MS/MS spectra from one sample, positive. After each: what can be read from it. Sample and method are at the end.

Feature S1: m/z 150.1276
91.0538:48% <C7H7+ (loss of C3H9N)>
119.0852:73% <C9H11+ (loss of CH5N)>
150.1274:100% <C10H16N+ (precursor)>
What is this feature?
The ion is C10H16N+. Likely class: Benzene and substituted derivatives. Elutes at 52 s.

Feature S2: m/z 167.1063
56.0652:2%
57.8891:2%
74.0418:2%
79.0537:2% <C6H7+ (loss of C4H8O2)>
93.0700:5% <C7H9+ (loss of C3H6O2)>
95.0490:2% <C6H7O+ (loss of C4H8O)>
97.0646:4% <C6H9O+ (loss of C4H6O)>
107.0487:4% <C7H7O+ (loss of C3H8O)>
107.0851:24% <C8H11+ (loss of C2H4O2)>
109.0285:2% <C6H5O2+ (loss of C4H10)>
109.0642:9% <C7H9O+ (loss of C3H6O)>
111.0802:4% <C7H11O+ (loss of C3H4O)>
121.0644:15% <C8H9O+ (loss of C2H6O)>
121.1006:13% <C9H13+ (loss of CH2O2)>
123.0802:7% <C8H11O+ (loss of C2H4O)>
125.0589:14% <C7H9O2+ (loss of C3H6)>
125.0958:7% <C8H13O+ (loss of C2H2O)>
131.0845:2% <C10H11+ (loss of 2 H2O)>
139.0750:19% <C8H11O2+ (loss of C2H4)>
139.0853:3%
142.9662:5%
143.9665:12%
144.0011:7%
149.0592:19%
149.0957:19% <C10H13O+ (loss of H2O)>
152.0616:4%
165.0702:5%
167.1062:100% <C10H15O2+ (precursor)>
Annotation?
Likely formula C10H14O2 ([M+H]+, ion C10H15O2+). Elutes at 64 s.
Chance of each structure for C10H14O2 [M+H]+: Camphorquinone, CC12CCC(C(=O)C1=O)C2(C)C (0.05); Oxocamphor, CC1(C)C2CCC1(C=O)C(=O)C2 (0.04); C=C(C)C1CC(=O)C2(C)OC2C1 (0.04); 6a-hydroxy-3,6-dimethyl-1,3,3a,4-tetrahydropentalen-2-one, CC1=CCC2C(C)C(=O)CC12O (0.03); other (0.84)

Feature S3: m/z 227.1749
98.0958:3%
100.1116:72% <C6H14N+ (loss of C6H9NO2)>
209.1646:42% <C12H21N2O+ (loss of H2O)>
227.1758:100% <C12H23N2O2+ (precursor)>
Which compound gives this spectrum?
The ion is C12H23N2O2+. Elutes at 67 s.

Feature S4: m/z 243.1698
81.0695:2%
98.0960:17% <C6H12N+ (loss of C6H11NO3)>
115.1226:2%
116.1066:6% <C6H14NO+ (loss of C6H9NO2)>
196.1327:6% <C11H18NO2+ (loss of CH5NO)>
207.1487:5% <C12H19N2O+ (loss of 2 H2O)>
208.1327:5% <C12H18NO2+ (loss of H2O + NH3)>
214.1432:4% <C11H20NO3+ (loss of CH3N)>
225.1592:47% <C12H21N2O2+ (loss of H2O)>
226.1431:42% <C12H20NO3+ (loss of NH3)>
243.1697:100% <C12H23N2O3+ (precursor)>
What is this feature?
The ion is C12H23N2O3+. Elutes at 68 s.

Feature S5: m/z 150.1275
91.0539:50% <C7H7+ (loss of C3H9N)>
116.9659:12%
119.0852:72% <C9H11+ (loss of CH5N)>
132.0441:44%
139.9819:9%
150.1274:100% <C10H16N+ (precursor)>
What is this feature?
The ion is C10H16N+. Elutes at 78 s.

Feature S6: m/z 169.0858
61.0143:2%
70.0648:2%
71.0492:2% <C4H7O+ (loss of C5H6O2)>
81.0696:5% <C6H9+ (loss of C3H4O3)>
82.8983:2%
90.0530:2%
95.0850:9% <C7H11+ (loss of C2H2O3)>
99.0433:4% <C5H7O2+ (loss of C4H6O)>
109.0273:4% <C6H5O2+ (loss of C3H8O)>
109.0644:15% <C7H9O+ (loss of C2H4O2)>
111.0436:7% <C6H7O2+ (loss of C3H6O)>
123.0434:2% <C7H7O2+ (loss of C2H6O)>
123.0800:13% <C8H11O+ (loss of CH2O2)>
125.0590:4% <C7H9O2+ (loss of C2H4O)>
127.0383:4% <C6H7O3+ (loss of C3H6)>
127.0749:12% <C7H11O2+ (loss of C2H2O)>
137.0591:2% <C8H9O2+ (loss of CH4O)>
141.0543:16% <C7H9O3+ (loss of C2H4)>
141.0692:3%
141.0907:8% <C8H13O2+ (loss of CO)>
145.0994:2%
150.8047:3%
151.0384:2%
151.0753:20% <C9H11O2+ (loss of H2O)>
151.1106:4%
154.0249:3%
166.0504:5%
169.0850:100% <C9H13O3+ (precursor)>
Which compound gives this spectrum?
Likely formula C9H12O3 ([M+H]+, ion C9H13O3+). Elutes at 84 s.
Chance of each structure for C9H12O3 [M+H]+: 3-methyl-2-(3-oxobutyl)-2H-furan-5-one, CC(=O)CCC1OC(=O)C=C1C (0.13); 3,5-dimethyl-5-(2-oxopropyl)furan-2-one, CC(=O)CC1(C)C=C(C)C(=O)O1 (0.04); 8-oxaspiro[4.5]decane-7,9-dione, O=C1CC2(CCCC2)CC(=O)O1 (0.03); other (0.80)

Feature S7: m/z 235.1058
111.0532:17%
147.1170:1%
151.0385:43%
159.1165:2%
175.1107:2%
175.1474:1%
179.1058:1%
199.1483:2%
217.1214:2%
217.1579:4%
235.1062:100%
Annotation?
Unassigned. Elutes at 93 s.

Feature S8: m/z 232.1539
60.0814:3% <C3H10N+ (loss of C8H12O4)>
85.0280:49% <C4H5O2+ (loss of C7H17NO2)>
144.1015:3% <C7H14NO2+ (loss of C4H8O2)>
173.0804:34% <C8H13O4+ (loss of C3H9N)>
215.1466:3%
232.1537:100% <C11H22NO4+ (precursor)>
What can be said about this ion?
[M+H]+ of CAR 4:0, C11H21NO4 (rule-based lipid annotation). Branching and the place of the chain on the backbone are not determined. Elutes at 107 s.

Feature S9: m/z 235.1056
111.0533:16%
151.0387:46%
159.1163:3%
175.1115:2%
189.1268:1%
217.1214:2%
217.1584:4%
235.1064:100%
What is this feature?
Not annotated. Elutes at 112 s.

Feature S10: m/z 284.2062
89.0593:39% <C4H9O2+ (loss of C8H21NO4)>
107.0699:3%
133.0856:59% <C6H13O3+ (loss of C6H17NO3)>
151.0960:10% <C6H15O4+ (loss of C6H15NO2)>
177.1117:13%
195.1224:6% <C8H19O5+ (loss of C4H11NO)>
239.1483:100% <C10H23O6+ (loss of C2H7N)>
What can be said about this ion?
Likely formula C12H26O6 ([M+NH4]+, ion C12H30NO6+). Likely class: Organooxygen compounds. Elutes at 129 s.
Chance of each structure for C12H26O6 [M+NH4]+: 3,6,9,12,15-Pentaoxaheptadecan-1-ol, CCOCCOCCOCCOCCOCCO (0.52); other (0.48)

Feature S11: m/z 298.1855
51.0217:3%
81.0119:3%
82.1132:4%
87.0439:14% <C4H7O2+>
89.0594:24% <C4H9O2+>
103.0386:60% <C4H7O3+ (loss of C8H21NO4)>
103.0749:4% <C5H11O2+ (loss of C7H17NO5)>
107.0702:5% <C4H11O3+ (loss of C8H17NO4)>
121.0856:35% <C5H13O3+ (loss of C7H15NO4)>
131.0698:31% <C6H11O3+ (loss of C6H17NO4)>
133.0856:72% <C6H13O3+ (loss of C6H15NO4)>
136.9910:3%
147.0645:24% <C6H11O4+ (loss of C6H17NO3)>
151.0965:8% <C6H15O4+ (loss of C6H13NO3)>
152.0273:4%
191.0919:4%
207.1222:100% <C9H19O5+ (loss of C3H9NO2)>
215.9186:4%
235.1166:34% <C10H19O6+ (loss of C2H9NO)>
253.1276:77% <C10H21O7+ (loss of C2H7N)>
261.1302:6%
263.1968:4%
269.0999:4%
280.1203:3%
294.6796:4%
Annotation?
Likely formula C12H24O7 ([M+NH4]+, ion C12H28NO7+). Likely class: Carboxylic acids and derivatives. Elutes at 133 s.
Chance of each structure for C12H24O7 [M+NH4]+: CCOC(=O)COCCOCCOCCOCCO (0.48); other (0.52)

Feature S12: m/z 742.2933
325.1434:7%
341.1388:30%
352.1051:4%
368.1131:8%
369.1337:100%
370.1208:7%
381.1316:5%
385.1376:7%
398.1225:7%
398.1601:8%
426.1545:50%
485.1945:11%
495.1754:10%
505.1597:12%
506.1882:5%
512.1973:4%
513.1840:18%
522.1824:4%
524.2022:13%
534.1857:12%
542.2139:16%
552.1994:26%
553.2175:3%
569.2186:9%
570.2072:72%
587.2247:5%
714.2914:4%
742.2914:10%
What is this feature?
No confident match or formula. Elutes at 142 s.

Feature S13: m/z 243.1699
98.0960:2% <C6H12N+ (loss of C6H11NO3)>
100.1116:3% <C6H14N+ (loss of C6H9NO3)>
117.1381:1% <C6H17N2+ (loss of C6H6O3)>
127.1225:1% <C7H15N2+ (loss of C5H8O3)>
128.0703:1% <C6H10NO2+ (loss of C6H13NO)>
198.1483:3% <C11H20NO2+ (loss of CH3NO)>
199.1801:2% <C11H23N2O+ (loss of CO2)>
207.1487:1% <C12H19N2O+ (loss of 2 H2O)>
208.1328:1% <C12H18NO2+ (loss of H2O + NH3)>
225.1593:11% <C12H21N2O2+ (loss of H2O)>
226.1432:21% <C12H20NO3+ (loss of NH3)>
243.1697:100% <C12H23N2O3+ (precursor)>
Identity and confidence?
Likely formula C12H22N2O3 ([M+H]+, ion C12H23N2O3+). Elutes at 147 s.
Chance of each structure for C12H22N2O3 [M+H]+: NCCCCCCNC(=O)CC=CCC(=O)O (in silico) (0.14); other (0.86)

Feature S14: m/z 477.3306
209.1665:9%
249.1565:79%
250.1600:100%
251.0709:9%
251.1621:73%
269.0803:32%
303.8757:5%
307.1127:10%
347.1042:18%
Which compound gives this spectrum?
Unassigned. Elutes at 156 s.

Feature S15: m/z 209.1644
83.0852:3% <C6H11+ (loss of C6H10N2O)>
100.1117:20% <C6H14N+ (loss of C6H7NO)>
110.0598:1% <C6H8NO+ (loss of C6H13N)>
127.0864:5% <C6H11N2O+ (loss of C6H10)>
128.0704:2%
139.0864:11% <C7H11N2O+ (loss of C5H10)>
209.1646:100% <C12H21N2O+ (precursor)>
Annotation?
The ion is C12H21N2O+. Elutes at 158 s.

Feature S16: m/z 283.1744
89.0593:100% <C4H9O2+ (loss of C8H18O5)>
107.0699:8%
133.0855:77% <C6H13O3+ (loss of C6H14O4)>
151.0961:4% <C6H15O4+ (loss of C6H12O3)>
177.1116:12% <C8H17O4+ (loss of C4H10O3)>
195.1221:4% <C8H19O5+ (loss of C4H8O2)>
239.1480:4% <C10H23O6+ (loss of C2H4O)>
265.1516:48%
What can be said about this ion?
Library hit: Hexaethylene glycol; C12H26O7; [M+H]+; OCCOCCOCCOCCOCCOCCO. Regioisomers cannot be ruled out by MS2. Elutes at 159 s.

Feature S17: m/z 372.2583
89.0593:64% <C4H9O2+>
107.0700:6% <C4H11O3+>
133.0856:100% <C6H13O3+>
151.0960:3%
177.1118:26% <C8H17O4+ (loss of C8H21NO4)>
221.1369:3%
239.1485:7% <C10H23O6+ (loss of C6H15NO2)>
283.1740:7% <C12H27O7+ (loss of C4H11NO)>
327.2005:39% <C14H31O8+ (loss of C2H7N)>
Which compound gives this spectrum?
Likely formula C16H34O8 ([M+NH4]+, ion C16H38NO8+). Likely class: Organooxygen compounds. Elutes at 169 s.
Chance of each structure for C16H34O8 [M+NH4]+: CCOCCOCCOCCOCCOCCOCCOCCO (0.20); other (0.80)

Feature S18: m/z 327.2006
89.0592:100% <C4H9O2+>
107.0698:9% <C4H11O3+>
133.0854:91% <C6H13O3+ (loss of C8H18O5)>
151.0962:3%
177.1116:15% <C8H17O4+ (loss of C6H14O4)>
327.2039:4% <C14H31O8+ (precursor)>
Best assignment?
The ion is C14H31O8+. Elutes at 171 s.

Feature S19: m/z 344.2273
89.0593:78% <C4H9O2+>
107.0697:6% <C4H11O3+>
133.0855:100% <C6H13O3+>
151.0962:4%
177.1116:24% <C8H17O4+ (loss of C6H17NO4)>
182.1174:5% <C10H16NO2+ (loss of C4H18O6)>
239.1490:6% <C10H23O6+ (loss of C4H11NO2)>
283.1747:6% <C12H27O7+ (loss of C2H7NO)>
309.1829:5%
327.1994:25% <C14H31O8+ (loss of NH3)>
What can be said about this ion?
Best structure, with high confidence: heptaethylene glycol, OCCOCCOCCOCCOCCOCCOCCO (C14H30O8, [M+NH4]+). Likely class: Organooxygen compounds. Elutes at 172 s.
Chance of each structure for C14H30O8 [M+NH4]+: heptaethylene glycol, OCCOCCOCCOCCOCCOCCOCCO (0.94); other (0.06)

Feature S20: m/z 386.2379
87.0437:26% <C4H7O2+>
89.0593:51% <C4H9O2+>
103.0386:100% <C4H7O3+>
103.0748:5% <C5H11O2+>
107.0701:11% <C4H11O3+>
121.0855:7% <C5H13O3+>
131.0699:23% <C6H11O3+>
133.0856:89% <C6H13O3+>
147.0649:24% <C6H11O4+>
163.0961:10% <C7H15O4+>
165.1429:4%
175.0961:17% <C8H15O4+>
177.1119:20% <C8H17O4+>
191.0912:8% <C8H15O5+ (loss of C8H21NO4)>
207.1222:17% <C9H19O5+ (loss of C7H17NO4)>
209.1370:9% <C9H21O5+ (loss of C7H15NO4)>
219.1229:7%
221.1388:4%
235.1171:10%
239.1490:5% <C10H23O6+ (loss of C6H13NO3)>
295.1749:7% <C13H27O7+ (loss of C3H9NO2)>
313.1848:6% <C13H29O8+ (loss of C3H7NO)>
341.1795:30% <C14H29O9+ (loss of C2H7N)>
Annotation?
Likely formula C16H32O9 ([M+NH4]+, ion C16H36NO9+). Elutes at 180 s.
Chance of each structure for C16H32O9 [M+NH4]+: CCOC(=O)COCCOCCOCCOCCOCCOCCO (0.14); other (0.86)

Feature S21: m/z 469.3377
207.1487:6% <C12H19N2O+>
208.1323:3%
209.1643:3%
210.1485:4% <C12H20NO2+>
226.1432:6% <C12H20NO3+>
324.2635:14% <C18H34N3O2+ (loss of C6H11NO3)>
325.2671:3%
336.2274:4%
433.3161:34% <C24H41N4O3+ (loss of 2 H2O)>
434.3193:11%
451.3265:100% <C24H43N4O4+ (loss of H2O)>
452.3297:35%
469.3368:67% <C24H45N4O5+ (precursor)>
What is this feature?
Likely formula C24H44N4O5 ([M+H]+, ion C24H45N4O5+). Elutes at 204 s.

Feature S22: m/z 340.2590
100.1118:3% <C6H14N+>
196.1696:2%
209.1648:4% <C12H21N2O+ (loss of C6H13NO2)>
210.1492:2%
213.1960:19% <C12H25N2O+ (loss of C6H9NO2)>
214.1995:2%
322.2486:62% <C18H32N3O2+ (loss of H2O)>
323.2520:11%
340.2590:100% <C18H34N3O3+ (precursor)>
Best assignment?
Likely formula C18H33N3O3 ([M+H]+, ion C18H34N3O3+). Likely class: Lactams. Elutes at 211 s.
Chance of each structure for C18H33N3O3 [M+H]+: O=C1CCCCCNC(=O)CCCCC(=O)NCCCCCCN1 (in silico) (0.18); O=C1CCCCCNC(=O)CCCCCNC(=O)CCCCCN1 (0.16); other (0.66)

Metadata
Source given for the study: environmental samples
MS platform: LTQ Orbitrap Elite
Material: sea spray aerosol on filter
Study: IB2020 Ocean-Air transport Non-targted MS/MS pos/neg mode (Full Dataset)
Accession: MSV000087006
